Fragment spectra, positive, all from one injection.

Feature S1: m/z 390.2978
big peaks: 111.044 [C6H7O2+],161.081,390.298 [C22H41NNaO3+ precursor]
mid-size peaks: 101.060 [C5H9O2+],115.075 [C6H11O2+],129.055 [C6H9O3+],143.070 [C7H11O3+]
small peaks: 83.049 [C5H7O+],163.148 [C12H19+],181.159 [C12H21O+]
What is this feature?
The ion is C22H41NNaO3+. Another ion of the same compound would help confirm this. Estimated probability 0.91. Elutes at 648 s.

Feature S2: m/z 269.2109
big peaks: 125.060 [C7H9O2+],181.122 [C11H17O2+ loss of C5H12O],237.185 [C15H25O2+ loss of CH4O]
mid-size peaks: 153.127 [C10H17O+],209.190 [C14H25O+ loss of C2H4O2]
small peaks: 95.085 [C7H11+],109.101 [C8H13+],121.101 [C9H13+],135.117 [C10H15+],167.107 [C10H15O2+]
Identity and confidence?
The ion is C16H29O3+. Estimated probability 0.99. Elutes at 637 s.

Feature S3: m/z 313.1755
big peaks: 267.170 [C14H23N2O3+ loss of CH2O2],313.177 [C15H25N2O5+ precursor]
mid-size peaks: 165.139 [C10H17N2+]
small peaks: 148.112 [C10H14N+],161.096 [C11H13O+],189.091 [C12H13O2+],203.106 [C13H15O2+],207.150,249.112 [C14H17O4+ loss of CH8N2O],295.120
What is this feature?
Ion formula probably C15H25N2O5+. Estimated probability 0.54. Elutes at 244 s.

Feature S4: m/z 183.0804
big peaks: 105.033 [C7H5O+ loss of C6H6]
mid-size peaks: 183.080 [C13H11O+ precursor]
small peaks: 95.049 [C6H7O+ loss of C7H4]
Which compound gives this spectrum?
Ion C13H11O+, likely [M+H]+ of C13H10O; structure open. Estimated probability 0.94. Elutes at 576 s.
Structure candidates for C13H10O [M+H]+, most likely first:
- 32% Benzophenone, O=C(c1ccccc1)c1ccccc1
- 5% Atractylodin, CC=CC#CC#CC=Cc1ccco1
- 63% something else

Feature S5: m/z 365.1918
big peaks: 316.140 [C14H22NO7+ loss of CH7NO],333.166 [C14H25N2O7+ loss of CH4O]
mid-size peaks: 98.060 [C5H8NO+],110.060 [C6H8NO+],170.081 [C8H12NO3+],206.081,224.092,238.107 [C12H16NO4+],298.128 [C14H20NO6+ loss of CH9NO2],315.155 [C14H23N2O6+ loss of CH6O2]
Identity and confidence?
Ion formula probably C15H29N2O8+. Estimated probability 0.64. Elutes at 64 s.

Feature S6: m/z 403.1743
big peaks: 403.173 [C22H27O7+ precursor]
small peaks: 157.101 [C12H13+],241.123 [C16H17O2+],283.133 [C18H19O3+],297.148 [C19H21O3+],325.144 [C20H21O4+ loss of C2H6O3],325.180 [C21H25O3+ loss of CH2O4],343.152,371.148 [C21H23O6+ loss of CH4O],385.204
Annotation?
The ion is C22H27O7+. May be an in-source fragment. Estimated probability 0.96. Elutes at 495 s.

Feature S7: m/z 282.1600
big peaks: 88.076 [C4H10NO+],282.160 [C17H20N3O+ precursor]
mid-size peaks: 189.102 [C11H13N2O+ loss of C6H7N],195.092 [C13H11N2+ loss of C4H9NO]
small peaks: 92.049,145.076
What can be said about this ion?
Ion C17H20N3O+, likely [M+H]+ of C17H19N3O; structure open. Likely class: Benzene and substituted derivatives. Estimated probability 1.00. Elutes at 321 s.

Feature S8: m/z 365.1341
big peaks: 365.134 [C17H21N2O7+ precursor]
mid-size peaks: 158.084 [C10H10N2+•],347.123 [C17H19N2O6+ loss of H2O]
small peaks: 303.093,303.134 [C16H19N2O4+ loss of CH2O3],319.128 [C16H19N2O5+ loss of CH2O2],329.110,333.166,347.161,348.109
Annotation?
The ion is C17H21N2O7+. Estimated probability 0.97. Elutes at 128 s.

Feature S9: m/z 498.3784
big peaks: 142.159 [C9H20N+],156.102 [C8H14NO2+],172.133 [C9H18NO2+],174.112 [C8H16NO3+],188.128 [C9H18NO3+]
mid-size peaks: 95.085 [C7H11+],139.075 [C8H11O2+],140.107 [C8H14NO+],183.138 [C11H19O2+],279.232 [C18H31O2+]
Best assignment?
The ion is C28H52NO6+. Estimated probability 0.98. Elutes at 646 s.

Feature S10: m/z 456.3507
big peaks: 81.070 [C6H9+],95.086 [C7H11+],109.101 [C8H13+],319.300 [C22H39O+]
mid-size peaks: 83.086 [C6H11+],97.101 [C7H13+],121.101 [C9H13+],301.290 [C22H37+],336.327 [C22H42NO+],407.299 [C25H43O2S+ loss of CH7NO]
What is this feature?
Ion formula probably C26H50NO3S+. Estimated probability 0.52. Elutes at 695 s.

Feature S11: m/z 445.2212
big peaks: 445.224 [C25H33O7+ precursor]
mid-size peaks: 95.085 [C7H11+],107.086 [C8H11+],119.085 [C9H11+],133.101 [C10H13+],367.190 [C23H27O4+ loss of C2H6O3],413.195 [C24H29O6+ loss of CH4O]
small peaks: 145.101 [C11H13+],183.117 [C14H15+],209.133 [C16H17+]
Best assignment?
The ion is C25H33O7+. Estimated probability 0.97. Elutes at 578 s.

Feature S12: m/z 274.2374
big peaks: 274.238 [C15H32NO3+ precursor]
mid-size peaks: 144.102 [C7H14NO2+]
small peaks: 84.045 [C4H6NO+],88.075 [C4H10NO+],112.075,116.071 [C5H10NO2+],161.132,162.113,200.201 [C12H26NO+ loss of C3H6O2],256.138
What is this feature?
The ion is C15H32NO3+. Likely class: Carboxylic acids and derivatives. Estimated probability 1.00. Elutes at 485 s.

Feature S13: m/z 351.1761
big peaks: 302.123 [C13H20NO7+ loss of CH7NO],319.150 [C13H23N2O7+ loss of CH4O]
mid-size peaks: 97.076 [C5H9N2+],98.060 [C5H8NO+],141.102 [C7H13N2O+],167.070 [C9H11O3+],206.081 [C11H12NO3+],224.091 [C11H14NO4+],301.139 [C13H21N2O6+ loss of CH6O2],333.167
Annotation?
Ion C14H27N2O8+, likely [M+H]+ of C14H26N2O8; structure open. Likely class: Organooxygen compounds. Estimated probability 0.94. Elutes at 56 s.

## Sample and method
Source given for the study: environmental samples
Mass spectrometer: Q Exactive
Study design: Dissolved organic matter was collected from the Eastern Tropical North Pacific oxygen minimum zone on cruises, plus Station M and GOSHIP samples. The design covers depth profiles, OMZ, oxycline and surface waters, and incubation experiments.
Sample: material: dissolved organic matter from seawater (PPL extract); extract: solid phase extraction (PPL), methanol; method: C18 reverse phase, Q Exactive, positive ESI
Data set: Lab ETNP 2017 and 2018
